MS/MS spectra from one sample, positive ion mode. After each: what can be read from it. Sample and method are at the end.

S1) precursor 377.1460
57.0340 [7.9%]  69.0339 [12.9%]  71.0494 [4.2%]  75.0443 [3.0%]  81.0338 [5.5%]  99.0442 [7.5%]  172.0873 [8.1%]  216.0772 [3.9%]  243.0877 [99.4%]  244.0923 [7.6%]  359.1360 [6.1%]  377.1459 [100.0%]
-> [M+H]+ of Riboflavin (C17H20N4O6); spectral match. Cc1cc2nc3c(O)nc(=O)nc-3n(CC(O)C(O)C(O)CO)c2cc1C. Eluted at 1.8 min.
Annotated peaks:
  57.0340 C3H5O+
  69.0339 C4H5O+
  71.0494 C4H7O+
  75.0443 C3H7O2+
  81.0338 C5H5O+
  99.0442 C5H7O2+
  172.0873 C10H10N3+
  216.0772 C11H10N3O2+
  359.1360 C17H19N4O5+ (H2O lost)
  377.1459 C17H21N4O6+ precursor

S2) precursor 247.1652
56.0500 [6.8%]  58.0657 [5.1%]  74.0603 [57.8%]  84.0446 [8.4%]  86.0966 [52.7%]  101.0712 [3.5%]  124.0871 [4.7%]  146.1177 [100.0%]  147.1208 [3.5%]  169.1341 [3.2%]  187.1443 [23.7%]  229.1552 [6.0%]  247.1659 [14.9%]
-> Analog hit: Thr-Ile | CCC(C)C(NC(=O)C(N)C(C)O)C(=O)O | [M+H]+ | delta +14.0157 | +CH2. 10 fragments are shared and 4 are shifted. That gives C11H22N2O4 ([M+H]+). Likely change: one more CH2 (methylated form or homolog). Treat the relationship as a lead only. Eluted at 1.7 min.
Annotated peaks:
  56.0500 C3H6N+
  58.0657 C3H8N+
  74.0603 C3H8NO+
  84.0446 C4H6NO+
  86.0966 C5H12N+
  101.0712 C4H9N2O+
  146.1177 C7H16NO2+
  169.1341 C9H17N2O+ (C2H6O3 lost)
  187.1443 C9H19N2O2+ (C2H4O2 lost)
  229.1552 C11H21N2O3+ (H2O lost)
  247.1659 C11H23N2O4+ precursor

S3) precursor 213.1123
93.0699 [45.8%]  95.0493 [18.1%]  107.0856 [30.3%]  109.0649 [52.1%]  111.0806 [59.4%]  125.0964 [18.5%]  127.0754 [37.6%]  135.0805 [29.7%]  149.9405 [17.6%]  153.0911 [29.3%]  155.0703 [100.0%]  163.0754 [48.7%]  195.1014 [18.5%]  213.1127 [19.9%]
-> The ion is C11H17O4+. Eluted at 2.1 min.
Annotated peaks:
  93.0699 C7H9+
  95.0493 C6H7O+
  107.0856 C8H11+
  109.0649 C7H9O+
  111.0806 C7H11O+
  125.0964 C8H13O+ (C3H4O3 lost)
  127.0754 C7H11O2+ (C4H6O2 lost)
  135.0805 C9H11O+ (C2H6O3 lost)
  153.0911 C9H13O2+ (C2H4O2 lost)
  155.0703 C8H11O3+ (C3H6O lost)
  163.0754 C10H11O2+ (CH6O2 lost)
  195.1014 C11H15O3+ (H2O lost)
  213.1127 C11H17O4+ precursor

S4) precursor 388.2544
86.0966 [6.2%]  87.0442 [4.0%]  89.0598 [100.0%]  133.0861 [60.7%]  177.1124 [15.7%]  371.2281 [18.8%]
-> C16H34O9, seen as [M+NH4]+; assigned to Octaethylene glycol, OCCOCCOCCOCCOCCOCCOCCOCCO. Eluted at 1.8 min.
Annotated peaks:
  89.0598 C4H9O2+ from *CCOCCO
  133.0861 C6H13O3+ from *CCOCCOCCO
  177.1124 C8H17O4+ from *CCOCCOCCOCCO
  371.2281 C16H35O9+ (NH3 lost)
Structure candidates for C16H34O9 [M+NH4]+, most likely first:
  Octaethylene glycol, OCCOCCOCCOCCOCCOCCOCCOCCO, p=0.90
  none of these, p=0.10

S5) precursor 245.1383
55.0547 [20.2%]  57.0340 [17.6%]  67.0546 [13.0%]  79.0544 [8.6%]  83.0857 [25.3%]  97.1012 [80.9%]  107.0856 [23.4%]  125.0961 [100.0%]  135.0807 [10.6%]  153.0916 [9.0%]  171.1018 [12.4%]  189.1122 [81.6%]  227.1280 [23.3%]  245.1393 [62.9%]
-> The ion is C12H21O5+. Eluted at 2.2 min.
Annotated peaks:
  55.0547 C4H7+
  57.0340 C3H5O+
  67.0546 C5H7+
  79.0544 C6H7+
  83.0857 C6H11+
  97.1012 C7H13+
  107.0856 C8H11+
  125.0961 C8H13O+
  135.0807 C9H11O+
  153.0916 C9H13O2+ (C3H8O3 lost)
  171.1018 C9H15O3+ (C3H6O2 lost)
  189.1122 C9H17O4+ (C3H4O lost)
  227.1280 C12H19O4+ (H2O lost)
  245.1393 C12H21O5+ precursor

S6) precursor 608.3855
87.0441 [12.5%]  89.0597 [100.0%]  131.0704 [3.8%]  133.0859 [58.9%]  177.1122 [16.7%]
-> [M+NH4]+ of C26H54O14. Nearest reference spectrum HO-PEG13-OH, OCCOCCOCCOCCOCCOCCOCCOCCOCCOCCOCCOCCOCCO; the fit is partial, so an isomer is as likely. Eluted at 2.1 min.
Annotated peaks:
  87.0441 C4H7O2+
  89.0597 C4H9O2+
  133.0859 C6H13O3+
  177.1122 C8H17O4+

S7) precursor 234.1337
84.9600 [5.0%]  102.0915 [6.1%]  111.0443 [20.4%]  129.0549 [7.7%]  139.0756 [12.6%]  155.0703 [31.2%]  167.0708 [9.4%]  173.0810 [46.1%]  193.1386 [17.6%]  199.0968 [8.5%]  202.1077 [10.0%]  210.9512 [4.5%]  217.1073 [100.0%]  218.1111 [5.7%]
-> The ion is C10H20NO5+. Eluted at 2.1 min.
Annotated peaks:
  111.0443 C6H7O2+
  129.0549 C6H9O3+
  139.0756 C8H11O2+ (C2H9NO3 lost)
  155.0703 C8H11O3+ (C2H9NO2 lost)
  167.0708 C9H11O3+ (CH9NO2 lost)
  173.0810 C8H13O4+ (C2H7NO lost)
  199.0968 C10H15O4+ (H2O + NH3 lost)
  202.1077 C9H16NO4+ (CH4O lost)
  217.1073 C10H17O5+ (NH3 lost)

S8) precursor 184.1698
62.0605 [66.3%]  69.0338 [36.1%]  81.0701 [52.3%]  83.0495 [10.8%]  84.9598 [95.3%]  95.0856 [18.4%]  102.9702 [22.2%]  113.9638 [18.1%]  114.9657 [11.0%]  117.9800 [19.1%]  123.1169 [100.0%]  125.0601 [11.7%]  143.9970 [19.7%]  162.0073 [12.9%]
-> The ion is C11H22NO+. Eluted at 2.0 min.
Annotated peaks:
  62.0605 C2H8NO+
  69.0338 C4H5O+
  81.0701 C6H9+
  83.0495 C5H7O+
  95.0856 C7H11+ (C4H11NO lost)
  123.1169 C9H15+ (C2H7NO lost)

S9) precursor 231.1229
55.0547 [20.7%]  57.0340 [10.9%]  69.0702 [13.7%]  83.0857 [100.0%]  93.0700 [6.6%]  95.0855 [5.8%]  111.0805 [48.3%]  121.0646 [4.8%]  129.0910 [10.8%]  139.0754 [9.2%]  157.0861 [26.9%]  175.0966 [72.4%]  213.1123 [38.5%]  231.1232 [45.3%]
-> The ion is C11H19O5+. Eluted at 2.0 min.
Annotated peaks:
  55.0547 C4H7+
  57.0340 C3H5O+
  69.0702 C5H9+
  83.0857 C6H11+
  93.0700 C7H9+
  95.0855 C7H11+
  111.0805 C7H11O+
  121.0646 C8H9O+
  129.0910 C7H13O2+
  139.0754 C8H11O2+ (C3H8O3 lost)
  157.0861 C8H13O3+ (C3H6O2 lost)
  175.0966 C8H15O4+ (C3H4O lost)
  213.1123 C11H17O4+ (H2O lost)
  231.1232 C11H19O5+ precursor
Structure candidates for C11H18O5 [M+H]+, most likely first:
  8-(oxiran-2-ylmethoxy)-8-oxooctanoic acid, O=C(O)CCCCCCC(=O)OCC1CO1, p=0.24
  O=C1CCCCCCC(=O)OC(CO)CO1 (in silico), p=0.03
  none of these, p=0.73

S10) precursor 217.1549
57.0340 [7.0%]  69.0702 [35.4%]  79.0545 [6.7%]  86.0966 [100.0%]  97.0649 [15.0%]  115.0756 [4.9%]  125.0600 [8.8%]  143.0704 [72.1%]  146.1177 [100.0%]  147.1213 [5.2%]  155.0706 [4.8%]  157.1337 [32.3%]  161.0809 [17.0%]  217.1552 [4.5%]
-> Likely formula C10H20N2O3 ([M+H]+, ion C10H21N2O3+). Likely class: Carboxylic acids and derivatives. Eluted at 1.6 min.
Annotated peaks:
  57.0340 C3H5O+
  69.0702 C5H9+
  79.0545 C6H7+
  86.0966 C5H12N+
  97.0649 C6H9O+
  115.0756 C6H11O2+
  125.0600 C7H9O2+ (C3H12N2O lost)
  143.0704 C7H11O3+ (C3H10N2 lost)
  146.1177 C7H16NO2+ (C3H5NO lost)
  157.1337 C8H17N2O+ (C2H4O2 lost)
  217.1552 C10H21N2O3+ precursor

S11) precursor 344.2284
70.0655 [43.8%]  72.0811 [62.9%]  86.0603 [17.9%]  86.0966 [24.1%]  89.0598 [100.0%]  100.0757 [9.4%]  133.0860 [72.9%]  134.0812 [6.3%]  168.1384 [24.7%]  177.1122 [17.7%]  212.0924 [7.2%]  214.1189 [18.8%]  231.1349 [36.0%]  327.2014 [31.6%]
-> The ion is C14H34NO8+. Eluted at 1.7 min.
Annotated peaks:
  89.0598 C4H9O2+
  133.0860 C6H13O3+
  168.1384 C10H18NO+
  177.1122 C8H17O4+
  327.2014 C14H31O8+ (NH3 lost)

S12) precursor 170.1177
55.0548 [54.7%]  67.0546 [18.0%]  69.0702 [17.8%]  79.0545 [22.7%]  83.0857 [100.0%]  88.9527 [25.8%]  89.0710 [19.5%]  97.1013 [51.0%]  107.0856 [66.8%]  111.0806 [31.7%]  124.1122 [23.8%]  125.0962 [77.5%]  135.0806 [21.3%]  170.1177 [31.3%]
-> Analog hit: Azelaic acid | O=C(O)CCCCCCCC(=O)O | [M+H-H2O]+ | delta -0.9840 | +HN -O. (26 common, 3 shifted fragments) Ion formula C9H16NO2+. Most simply O replaced by NH (such as acid to amide), position undetermined. Treat the relationship as a lead only. Eluted at 1.9 min.
Annotated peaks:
  55.0548 C4H7+
  67.0546 C5H7+
  69.0702 C5H9+
  79.0545 C6H7+ (C3H9NO2 lost)
  83.0857 C6H11+ (C3H5NO2 lost)
  97.1013 C7H13+ (C2H3NO2 lost)
  107.0856 C8H11+ (CH5NO2 lost)
  111.0806 C7H11O+ (C2H5NO lost)
  124.1122 C8H14N+ (CH2O2 lost)
  125.0962 C8H13O+ (CH3NO lost)
  135.0806 C9H11O+ (H2O + NH3 lost)
  170.1177 C9H16NO2+ precursor

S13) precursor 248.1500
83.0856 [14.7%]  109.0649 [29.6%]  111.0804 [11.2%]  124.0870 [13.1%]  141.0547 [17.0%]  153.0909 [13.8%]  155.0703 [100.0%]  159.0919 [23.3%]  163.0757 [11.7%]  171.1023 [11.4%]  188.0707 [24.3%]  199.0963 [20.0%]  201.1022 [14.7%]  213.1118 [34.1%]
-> Likely formula C11H18O5 ([M+NH4]+, ion C11H22NO5+). Eluted at 2.2 min.
Annotated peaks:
  83.0856 C6H11+
  109.0649 C7H9O+
  111.0804 C7H11O+
  153.0909 C9H13O2+ (C2H9NO3 lost)
  155.0703 C8H11O3+ (C3H11NO2 lost)
  163.0757 C10H11O2+ (CH11NO3 lost)
  171.1023 C9H15O3+ (C2H7NO2 lost)
  199.0963 C10H15O4+ (CH7NO lost)
  213.1118 C11H17O4+ (H2O + NH3 lost)

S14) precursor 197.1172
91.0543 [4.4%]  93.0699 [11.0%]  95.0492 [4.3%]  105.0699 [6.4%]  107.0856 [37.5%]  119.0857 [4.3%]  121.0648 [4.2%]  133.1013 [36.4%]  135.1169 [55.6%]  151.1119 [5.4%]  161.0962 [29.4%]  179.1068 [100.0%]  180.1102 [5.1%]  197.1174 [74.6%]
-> Putatively Loliolide (C11H16O3, [M+H]+): CC1(C)CC(O)CC2(C)OC(=O)C=C12 A positional isomer or stereoisomer could give the same spectrum. Eluted at 2.0 min.
Annotated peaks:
  91.0543 C7H7+
  93.0699 C7H9+
  95.0492 C6H7O+
  105.0699 C8H9+ (C3H8O3 lost)
  107.0856 C8H11+ (C3H6O3 lost)
  119.0857 C9H11+ (C2H6O3 lost)
  121.0648 C8H9O+ (C3H8O2 lost)
  133.1013 C10H13+ (CH2O2 + H2O lost)
  135.1169 C10H15+ (CH2O3 lost)
  151.1119 C10H15O+ (CH2O2 lost)
  161.0962 C11H13O+ (2 H2O lost)
  179.1068 C11H15O2+ (H2O lost)
  197.1174 C11H17O3+ precursor

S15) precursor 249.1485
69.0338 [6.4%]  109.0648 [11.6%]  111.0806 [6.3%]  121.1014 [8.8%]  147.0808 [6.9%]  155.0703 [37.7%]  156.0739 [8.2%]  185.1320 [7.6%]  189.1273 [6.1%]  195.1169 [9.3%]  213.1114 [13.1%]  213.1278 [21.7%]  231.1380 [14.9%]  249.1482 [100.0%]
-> The ion is C15H21O3+. Eluted at 2.1 min.
Annotated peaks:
  69.0338 C4H5O+
  109.0648 C7H9O+
  111.0806 C7H11O+
  121.1014 C9H13+
  147.0808 C10H11O+
  155.0703 C8H11O3+ (C7H10 lost)
  185.1320 C14H17+ (CH2O2 + H2O lost)
  189.1273 C13H17O+ (C2H4O2 lost)
  195.1169 C15H15+ (3 H2O lost)
  213.1278 C15H17O+ (2 H2O lost)
  231.1380 C15H19O2+ (H2O lost)
  249.1482 C15H21O3+ precursor

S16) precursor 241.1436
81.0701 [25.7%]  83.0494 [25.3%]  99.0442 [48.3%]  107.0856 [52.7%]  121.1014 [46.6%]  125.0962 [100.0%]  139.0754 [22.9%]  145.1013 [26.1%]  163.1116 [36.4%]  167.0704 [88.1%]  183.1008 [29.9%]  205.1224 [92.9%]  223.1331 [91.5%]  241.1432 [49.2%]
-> Likely formula C13H20O4 ([M+H]+, ion C13H21O4+). Eluted at 2.1 min.
Annotated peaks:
  81.0701 C6H9+
  83.0494 C5H7O+
  99.0442 C5H7O2+
  107.0856 C8H11+
  121.1014 C9H13+
  125.0962 C8H13O+
  139.0754 C8H11O2+
  145.1013 C11H13+ (C2H8O4 lost)
  163.1116 C11H15O+ (C2H6O3 lost)
  167.0704 C9H11O3+ (C4H10O lost)
  183.1008 C10H15O3+ (C3H6O lost)
  205.1224 C13H17O2+ (2 H2O lost)
  223.1331 C13H19O3+ (H2O lost)
  241.1432 C13H21O4+ precursor

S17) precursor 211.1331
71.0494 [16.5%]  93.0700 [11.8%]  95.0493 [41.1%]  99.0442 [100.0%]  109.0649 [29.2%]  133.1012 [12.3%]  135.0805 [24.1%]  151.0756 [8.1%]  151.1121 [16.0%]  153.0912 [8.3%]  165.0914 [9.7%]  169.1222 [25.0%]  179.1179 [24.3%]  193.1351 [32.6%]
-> The ion is C12H19O3+. Eluted at 1.6 min.
Annotated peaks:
  71.0494 C4H7O+
  93.0700 C7H9+
  95.0493 C6H7O+
  99.0442 C5H7O2+
  109.0649 C7H9O+
  133.1012 C10H13+ (C2H6O3 lost)
  135.0805 C9H11O+ (C3H8O2 lost)
  151.0756 C9H11O2+ (C3H8O lost)
  151.1121 C10H15O+ (C2H4O2 lost)
  153.0912 C9H13O2+ (C3H6O lost)
  165.0914 C10H13O2+ (C2H6O lost)
  169.1222 C10H17O2+ (C2H2O lost)

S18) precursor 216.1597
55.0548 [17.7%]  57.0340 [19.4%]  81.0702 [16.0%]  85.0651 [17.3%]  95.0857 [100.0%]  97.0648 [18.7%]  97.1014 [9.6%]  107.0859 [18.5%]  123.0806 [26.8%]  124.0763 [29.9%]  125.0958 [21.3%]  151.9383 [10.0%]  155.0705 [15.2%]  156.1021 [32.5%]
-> The ion is C11H22NO3+. Eluted at 1.9 min.
Annotated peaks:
  55.0548 C4H7+
  57.0340 C3H5O+
  81.0702 C6H9+
  85.0651 C5H9O+
  95.0857 C7H11+
  97.0648 C6H9O+
  97.1014 C7H13+
  107.0859 C8H11+
  123.0806 C8H11O+ (C3H11NO2 lost)
  125.0958 C8H13O+ (C3H9NO2 lost)
  156.1021 C8H14NO2+ (C3H8O lost)

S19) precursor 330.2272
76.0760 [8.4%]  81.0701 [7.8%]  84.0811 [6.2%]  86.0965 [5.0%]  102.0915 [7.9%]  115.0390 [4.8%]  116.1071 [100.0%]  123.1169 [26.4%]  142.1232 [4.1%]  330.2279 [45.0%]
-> Likely formula C17H31NO5 ([M+H]+, ion C17H32NO5+). Eluted at 1.9 min.
Annotated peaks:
  76.0760 C3H10NO+
  81.0701 C6H9+
  84.0811 C5H10N+
  86.0965 C5H12N+
  102.0915 C5H12NO+
  115.0390 C5H7O3+
  116.1071 C6H14NO+
  123.1169 C9H15+
  142.1232 C8H16NO+
  330.2279 C17H32NO5+ precursor
Structure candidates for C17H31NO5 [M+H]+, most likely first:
  COCCN1C(C)(C)CC(OC(=O)CCCC(=O)O)CC1(C)C (in silico), p=0.09
  COCCN1C(C)(C)CC(OC(=O)CCC(=O)OC)CC1(C)C (in silico), p=0.06
  none of these, p=0.85

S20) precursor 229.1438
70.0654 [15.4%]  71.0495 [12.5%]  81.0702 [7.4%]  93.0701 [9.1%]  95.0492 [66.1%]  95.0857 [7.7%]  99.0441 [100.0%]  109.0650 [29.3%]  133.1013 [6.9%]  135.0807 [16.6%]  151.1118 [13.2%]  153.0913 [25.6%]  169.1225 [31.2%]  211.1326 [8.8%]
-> Best formula C12H20O4 as [M+H]+; not identified further. Eluted at 1.7 min.
Annotated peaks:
  71.0495 C4H7O+
  81.0702 C6H9+
  93.0701 C7H9+
  95.0492 C6H7O+
  95.0857 C7H11+
  99.0441 C5H7O2+
  109.0650 C7H9O+
  133.1013 C10H13+ (C2H8O4 lost)
  135.0807 C9H11O+ (C3H10O3 lost)
  151.1118 C10H15O+ (C2H6O3 lost)
  153.0913 C9H13O2+ (C3H8O2 lost)
  169.1225 C10H17O2+ (C2H4O2 lost)
  211.1326 C12H19O3+ (H2O lost)

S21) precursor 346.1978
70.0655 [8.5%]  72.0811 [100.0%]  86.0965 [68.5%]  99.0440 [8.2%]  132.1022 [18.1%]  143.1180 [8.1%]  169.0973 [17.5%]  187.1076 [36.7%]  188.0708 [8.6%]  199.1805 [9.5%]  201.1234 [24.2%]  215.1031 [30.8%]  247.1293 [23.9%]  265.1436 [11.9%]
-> Likely formula C15H27N3O6 ([M+H]+, ion C15H28N3O6+). Likely class: Polypeptides. Eluted at 1.7 min.
Annotated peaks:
  70.0655 C4H8N+
  72.0811 C4H10N+
  86.0965 C5H12N+
  99.0440 C5H7O2+
  132.1022 C6H14NO2+
  143.1180 C7H15N2O+
  169.0973 C8H13N2O2+
  187.1076 C8H15N2O3+
  188.0708 C11H10NO2+
  199.1805 C11H23N2O+
  201.1234 C9H17N2O3+
  215.1031 C9H15N2O4+
  247.1293 C10H19N2O5+ (C5H9NO lost)
Structure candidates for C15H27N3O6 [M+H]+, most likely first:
  Val-Asp-Ile, CCC(C)C(NC(=O)C(CC(=O)O)NC(=O)C(N)C(C)C)C(=O)O, p=0.09
  Val-Asp-Leu, CC(C)CC(NC(=O)C(CC(=O)O)NC(=O)C(N)C(C)C)C(=O)O, p=0.07
  none of these, p=0.84

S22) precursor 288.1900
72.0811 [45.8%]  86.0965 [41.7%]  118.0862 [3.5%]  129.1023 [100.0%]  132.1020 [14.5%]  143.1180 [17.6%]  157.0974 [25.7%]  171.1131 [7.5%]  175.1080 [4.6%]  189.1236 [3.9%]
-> Likely formula C13H25N3O4 ([M+H]+, ion C13H26N3O4+). Eluted at 1.7 min.
Annotated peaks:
  72.0811 C4H10N+
  86.0965 C5H12N+
  129.1023 C6H13N2O+
  132.1020 C6H14NO2+
  143.1180 C7H15N2O+
  157.0974 C7H13N2O2+
  171.1131 C8H15N2O2+
  175.1080 C7H15N2O3+
Structure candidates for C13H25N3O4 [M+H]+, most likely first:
  Gly-Val-Leu, CC(C)CC(NC(=O)C(NC(=O)CN)C(C)C)C(=O)O, p=0.32
  Gly-Val-Ile, CCC(C)C(NC(=O)C(NC(=O)CN)C(C)C)C(=O)O, p=0.07
  none of these, p=0.61

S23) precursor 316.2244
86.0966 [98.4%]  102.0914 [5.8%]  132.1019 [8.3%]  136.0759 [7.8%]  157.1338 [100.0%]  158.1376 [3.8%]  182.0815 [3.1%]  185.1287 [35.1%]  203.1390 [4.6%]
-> Likely formula C15H29N3O4 ([M+H]+, ion C15H30N3O4+). Eluted at 1.9 min.
Annotated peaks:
  86.0966 C5H12N+
  102.0914 C5H12NO+
  132.1019 C6H14NO2+
  136.0759 C8H10NO+
  157.1338 C8H17N2O+
  185.1287 C9H17N2O2+
  203.1390 C9H19N2O3+
Structure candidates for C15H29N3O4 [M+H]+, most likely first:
  Ala-Ile-Ile, CCC(C)C(NC(=O)C(NC(=O)C(C)N)C(C)CC)C(=O)O, p=0.08
  Ala-Ile-Leu, CCC(C)C(NC(=O)C(C)N)C(=O)NC(CC(C)C)C(=O)O, p=0.06
  Ala-Leu-Ile, CCC(C)C(NC(=O)C(CC(C)C)NC(=O)C(C)N)C(=O)O, p=0.05
  Ala-Leu-Leu, CC(C)CC(NC(=O)C(CC(C)C)NC(=O)C(C)N)C(=O)O, p=0.03
  none of these, p=0.78

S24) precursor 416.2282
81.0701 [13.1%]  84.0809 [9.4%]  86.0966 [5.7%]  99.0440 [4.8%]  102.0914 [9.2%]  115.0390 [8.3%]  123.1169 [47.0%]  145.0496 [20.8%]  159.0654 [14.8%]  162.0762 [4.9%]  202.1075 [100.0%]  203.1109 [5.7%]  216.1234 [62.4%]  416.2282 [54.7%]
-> Likely formula C20H33NO8 ([M+H]+, ion C20H34NO8+). Eluted at 1.9 min.
Annotated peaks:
  81.0701 C6H9+
  84.0809 C5H10N+
  86.0966 C5H12N+
  99.0440 C5H7O2+
  102.0914 C5H12NO+
  115.0390 C5H7O3+
  123.1169 C9H15+
  145.0496 C6H9O4+
  159.0654 C7H11O4+
  162.0762 C6H12NO4+
  202.1075 C9H16NO4+
  216.1234 C10H18NO4+
  416.2282 C20H34NO8+ precursor

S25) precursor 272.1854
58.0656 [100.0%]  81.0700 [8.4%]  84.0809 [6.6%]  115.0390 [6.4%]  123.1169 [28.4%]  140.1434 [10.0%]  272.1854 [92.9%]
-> The ion is C14H26NO4+. Eluted at 1.7 min.
Annotated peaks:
  58.0656 C3H8N+
  81.0700 C6H9+
  84.0809 C5H10N+
  115.0390 C5H7O3+
  123.1169 C9H15+
  140.1434 C9H18N+
  272.1854 C14H26NO4+ precursor

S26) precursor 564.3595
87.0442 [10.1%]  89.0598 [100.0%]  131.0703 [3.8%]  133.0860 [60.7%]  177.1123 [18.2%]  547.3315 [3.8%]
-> Level 2: dodecaethylene glycol | C24H50O13 | [M+NH4]+ | OCCOCCOCCOCCOCCOCCOCCOCCOCCOCCOCCOCCO Isomers are not excluded. Eluted at 2.1 min.
Annotated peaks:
  87.0442 C4H7O2+
  89.0598 C4H9O2+ from *CCOCCO
  131.0703 C6H11O3+
  133.0860 C6H13O3+ from *CCOCCOCCO
  177.1123 C8H17O4+ from *CCOCCOCCOCCO
  547.3315 C24H51O13+ (NH3 lost)

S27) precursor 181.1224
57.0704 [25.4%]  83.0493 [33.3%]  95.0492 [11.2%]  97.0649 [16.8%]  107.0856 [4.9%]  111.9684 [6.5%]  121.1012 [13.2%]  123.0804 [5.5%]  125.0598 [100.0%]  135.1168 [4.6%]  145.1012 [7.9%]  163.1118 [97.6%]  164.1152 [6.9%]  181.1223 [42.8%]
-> The ion is C11H17O2+. Eluted at 2.0 min.
Annotated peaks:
  57.0704 C4H9+
  83.0493 C5H7O+ (C6H10O lost)
  95.0492 C6H7O+ (C5H10O lost)
  97.0649 C6H9O+ (C5H8O lost)
  107.0856 C8H11+ (C3H6O2 lost)
  121.1012 C9H13+ (C2H4O2 lost)
  123.0804 C8H11O+ (C3H6O lost)
  125.0598 C7H9O2+ (C4H8 lost)
  135.1168 C10H15+ (CH2O2 lost)
  145.1012 C11H13+ (2 H2O lost)
  163.1118 C11H15O+ (H2O lost)
  181.1223 C11H17O2+ precursor

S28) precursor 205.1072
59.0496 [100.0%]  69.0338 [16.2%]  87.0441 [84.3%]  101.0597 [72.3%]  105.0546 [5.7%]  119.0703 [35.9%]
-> Likely formula C9H16O5 ([M+H]+, ion C9H17O5+). Eluted at 2.0 min.
Annotated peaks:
  59.0496 C3H7O+
  69.0338 C4H5O+
  87.0441 C4H7O2+
  101.0597 C5H9O2+
  105.0546 C4H9O3+
  119.0703 C5H11O3+ (C4H6O2 lost)
Structure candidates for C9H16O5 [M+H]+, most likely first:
  [(2R)-4-methoxy-4-oxobutan-2-yl] (3R)-3-hydroxybutanoate, COC(=O)CC(C)OC(=O)CC(C)O (in silico), p=0.11
  none of these, p=0.89

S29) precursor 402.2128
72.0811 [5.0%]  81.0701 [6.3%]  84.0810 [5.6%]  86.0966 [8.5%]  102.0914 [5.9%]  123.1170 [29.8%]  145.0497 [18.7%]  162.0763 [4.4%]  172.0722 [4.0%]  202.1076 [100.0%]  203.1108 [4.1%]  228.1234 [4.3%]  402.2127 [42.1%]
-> Likely formula C19H31NO8 ([M+H]+, ion C19H32NO8+). Eluted at 1.6 min.
Annotated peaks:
  72.0811 C4H10N+
  81.0701 C6H9+
  84.0810 C5H10N+
  86.0966 C5H12N+
  102.0914 C5H12NO+
  123.1170 C9H15+
  145.0497 C6H9O4+
  162.0763 C6H12NO4+
  202.1076 C9H16NO4+
  228.1234 C11H18NO4+
  402.2127 C19H32NO8+ precursor
Structure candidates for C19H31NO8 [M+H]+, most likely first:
  CC1(C)CC(OC(=O)CCC(=O)O)CC(C)(C)N1CCOC(=O)CCC(=O)O (in silico), p=0.22
  none of these, p=0.78

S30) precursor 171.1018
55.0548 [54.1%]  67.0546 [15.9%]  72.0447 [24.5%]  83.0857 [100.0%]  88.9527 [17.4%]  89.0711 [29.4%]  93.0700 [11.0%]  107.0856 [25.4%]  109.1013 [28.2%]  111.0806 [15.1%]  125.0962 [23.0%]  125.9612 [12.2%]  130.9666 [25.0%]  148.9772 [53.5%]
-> The ion is C9H15O3+. Eluted at 1.9 min.
Annotated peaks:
  55.0548 C4H7+
  67.0546 C5H7+
  83.0857 C6H11+ (C3H4O3 lost)
  93.0700 C7H9+ (C2H6O3 lost)
  107.0856 C8H11+ (CH2O2 + H2O lost)
  109.1013 C8H13+ (CH2O3 lost)
  111.0806 C7H11O+ (C2H4O2 lost)
  125.0962 C8H13O+ (CH2O2 lost)

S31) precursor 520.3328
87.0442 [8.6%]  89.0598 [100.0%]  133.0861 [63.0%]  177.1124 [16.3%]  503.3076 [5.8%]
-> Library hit: undecaethylene glycol; C22H46O12; [M+NH4]+; OCCOCCOCCOCCOCCOCCOCCOCCOCCOCCOCCO. Stereochemistry is not determined. Eluted at 2.0 min.
Annotated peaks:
  87.0442 C4H7O2+
  89.0598 C4H9O2+ from *CCOCCO
  133.0861 C6H13O3+ from *CCOCCOCCO
  177.1124 C8H17O4+ from *CCOCCOCCOCCO
  503.3076 C22H47O12+ (NH3 lost)

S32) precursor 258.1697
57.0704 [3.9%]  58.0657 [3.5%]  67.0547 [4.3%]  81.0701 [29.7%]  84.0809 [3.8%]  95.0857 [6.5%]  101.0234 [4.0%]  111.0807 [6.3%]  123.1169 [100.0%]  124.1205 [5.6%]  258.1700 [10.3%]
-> The ion is C13H24NO4+. Eluted at 2.0 min.
Annotated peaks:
  67.0547 C5H7+
  81.0701 C6H9+
  95.0857 C7H11+
  101.0234 C4H5O3+
  111.0807 C7H11O+
  123.1169 C9H15+
  258.1700 C13H24NO4+ precursor

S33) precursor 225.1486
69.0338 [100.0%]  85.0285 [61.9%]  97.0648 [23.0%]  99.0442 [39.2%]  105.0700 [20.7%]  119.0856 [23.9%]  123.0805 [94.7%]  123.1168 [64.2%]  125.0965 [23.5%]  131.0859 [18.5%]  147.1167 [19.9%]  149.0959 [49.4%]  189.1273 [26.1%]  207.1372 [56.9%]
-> The ion is C13H21O3+. Eluted at 2.0 min.
Annotated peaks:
  69.0338 C4H5O+
  85.0285 C4H5O2+
  97.0648 C6H9O+
  99.0442 C5H7O2+
  105.0700 C8H9+
  119.0856 C9H11+
  123.0805 C8H11O+
  123.1168 C9H15+
  125.0965 C8H13O+
  131.0859 C10H11+ (C3H10O3 lost)
  147.1167 C11H15+ (C2H6O3 lost)
  149.0959 C10H13O+ (C3H8O2 lost)
  189.1273 C13H17O+ (2 H2O lost)
  207.1372 C13H19O2+ (H2O lost)

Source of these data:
Source given for the study: environmental samples
Mass spectrometer: Q Exactive
Preparation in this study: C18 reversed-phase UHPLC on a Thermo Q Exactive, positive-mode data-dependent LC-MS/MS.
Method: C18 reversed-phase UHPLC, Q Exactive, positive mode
Study: EMP 500 Metabolomics
Tags: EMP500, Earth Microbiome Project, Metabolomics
